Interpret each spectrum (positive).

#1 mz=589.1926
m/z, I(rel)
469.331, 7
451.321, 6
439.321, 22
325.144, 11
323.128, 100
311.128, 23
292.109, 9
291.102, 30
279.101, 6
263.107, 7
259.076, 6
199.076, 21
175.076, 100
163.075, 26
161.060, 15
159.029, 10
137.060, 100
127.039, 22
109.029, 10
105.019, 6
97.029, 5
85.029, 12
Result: Ion formula C29H33O13+; adduct and structure open. (p = 0.99). Retention 299 s.

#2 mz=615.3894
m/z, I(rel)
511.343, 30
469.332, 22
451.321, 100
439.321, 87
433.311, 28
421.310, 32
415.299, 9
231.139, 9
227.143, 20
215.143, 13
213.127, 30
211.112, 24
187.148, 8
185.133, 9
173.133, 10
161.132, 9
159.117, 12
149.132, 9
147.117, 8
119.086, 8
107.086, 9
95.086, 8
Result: Ion formula C36H55O8+; adduct and structure open. (p = 1.00). Retention 317 s.

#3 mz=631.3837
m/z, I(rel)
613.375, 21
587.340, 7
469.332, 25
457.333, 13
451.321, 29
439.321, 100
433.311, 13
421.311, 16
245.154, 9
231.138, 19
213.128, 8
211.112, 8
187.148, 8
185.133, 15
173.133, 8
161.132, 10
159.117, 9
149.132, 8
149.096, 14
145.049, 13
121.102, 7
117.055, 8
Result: Ion C36H55O9+, likely [M+H]+ of C36H54O9; structure open. (p = 0.87). Retention 317 s.

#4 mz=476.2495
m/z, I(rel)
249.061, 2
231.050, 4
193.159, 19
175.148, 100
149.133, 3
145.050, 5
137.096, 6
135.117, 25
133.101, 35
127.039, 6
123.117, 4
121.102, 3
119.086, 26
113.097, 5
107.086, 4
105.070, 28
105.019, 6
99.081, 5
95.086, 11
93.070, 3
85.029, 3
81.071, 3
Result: Ion C22H38NO10+, likely [M+NH4]+ of C22H34O10; structure open. Class: Prenol lipids. (p = 0.97). Retention 320 s.

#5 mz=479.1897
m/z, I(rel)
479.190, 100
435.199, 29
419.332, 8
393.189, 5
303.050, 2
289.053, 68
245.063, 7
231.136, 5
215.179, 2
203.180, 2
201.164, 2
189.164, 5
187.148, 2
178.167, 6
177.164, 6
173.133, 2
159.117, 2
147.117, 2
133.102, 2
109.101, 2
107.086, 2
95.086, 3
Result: Ion C22H32NaO10+, likely [M+Na]+ of C22H32O10; structure open. (p = 0.91). Retention 324 s.
Possible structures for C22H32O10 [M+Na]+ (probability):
CC1=CC(=O)CC(C)(C)C1C=CC(C)OC1OC(COC(=O)CC(=O)O)C(O)C(O)C1O (in silico) (0.16)
CC(=O)C=CC1C(C)=CC(OC2OC(COC(=O)CC(=O)O)C(O)C(O)C2O)CC1(C)C (in silico) (0.03)
something else (0.81)

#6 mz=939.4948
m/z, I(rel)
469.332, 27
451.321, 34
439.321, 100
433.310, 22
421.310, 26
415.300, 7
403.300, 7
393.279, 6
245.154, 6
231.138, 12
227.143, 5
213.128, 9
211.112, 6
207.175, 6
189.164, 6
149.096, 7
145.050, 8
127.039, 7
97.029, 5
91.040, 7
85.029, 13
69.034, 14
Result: Ion formula C48H75O18+; adduct and structure open. (p = 0.96). Retention 350 s.

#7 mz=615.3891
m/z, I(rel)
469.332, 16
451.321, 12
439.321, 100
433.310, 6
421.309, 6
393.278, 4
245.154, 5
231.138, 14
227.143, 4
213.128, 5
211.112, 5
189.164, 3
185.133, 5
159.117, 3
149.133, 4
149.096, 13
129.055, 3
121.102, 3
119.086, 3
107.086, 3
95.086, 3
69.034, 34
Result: Ion formula C36H55O8+; adduct and structure open. (p = 0.98). Retention 351 s.

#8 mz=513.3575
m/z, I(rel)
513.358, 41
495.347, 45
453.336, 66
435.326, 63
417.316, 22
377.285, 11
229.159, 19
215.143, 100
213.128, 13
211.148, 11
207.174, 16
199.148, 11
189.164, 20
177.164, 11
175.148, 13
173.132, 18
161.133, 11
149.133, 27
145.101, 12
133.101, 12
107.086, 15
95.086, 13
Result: Ion formula C32H49O5+; adduct and structure open. May be an in-source fragment. (p = 1.00). Retention 351 s.

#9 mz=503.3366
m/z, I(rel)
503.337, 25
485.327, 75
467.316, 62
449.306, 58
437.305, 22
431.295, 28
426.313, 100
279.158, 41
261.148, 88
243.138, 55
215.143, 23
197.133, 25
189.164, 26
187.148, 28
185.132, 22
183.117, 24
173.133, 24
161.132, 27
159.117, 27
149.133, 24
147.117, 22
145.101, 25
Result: Ion formula C30H47O6+; adduct and structure open. (p = 0.99). Retention 355 s.

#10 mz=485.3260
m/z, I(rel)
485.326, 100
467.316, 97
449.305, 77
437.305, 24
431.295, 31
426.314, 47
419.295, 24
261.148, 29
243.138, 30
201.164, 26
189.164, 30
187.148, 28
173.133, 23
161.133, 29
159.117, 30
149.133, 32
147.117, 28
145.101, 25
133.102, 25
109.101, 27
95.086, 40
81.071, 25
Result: Ion formula C30H45O5+; adduct and structure open. (p = 1.00) May be an in-source fragment of scan 9. Retention 355 s.

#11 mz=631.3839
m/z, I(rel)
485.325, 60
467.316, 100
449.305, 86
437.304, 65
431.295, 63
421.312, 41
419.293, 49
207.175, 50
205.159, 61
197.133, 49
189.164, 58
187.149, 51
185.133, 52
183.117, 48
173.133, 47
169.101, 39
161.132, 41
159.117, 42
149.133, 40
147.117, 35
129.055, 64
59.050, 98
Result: Ion formula C36H55O9+; adduct and structure open. (p = 0.96). Retention 355 s.

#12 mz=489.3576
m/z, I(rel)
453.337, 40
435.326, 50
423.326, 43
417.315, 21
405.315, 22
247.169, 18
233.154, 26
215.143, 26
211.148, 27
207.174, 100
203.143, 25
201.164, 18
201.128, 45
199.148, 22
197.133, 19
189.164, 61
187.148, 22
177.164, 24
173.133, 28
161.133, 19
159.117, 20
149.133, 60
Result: Ion formula C30H49O5+; adduct and structure open. (p = 1.00). Retention 356 s.

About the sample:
Source: Jeffersonia diphylla
Mass spectrometer: Orbitrap Fusion
This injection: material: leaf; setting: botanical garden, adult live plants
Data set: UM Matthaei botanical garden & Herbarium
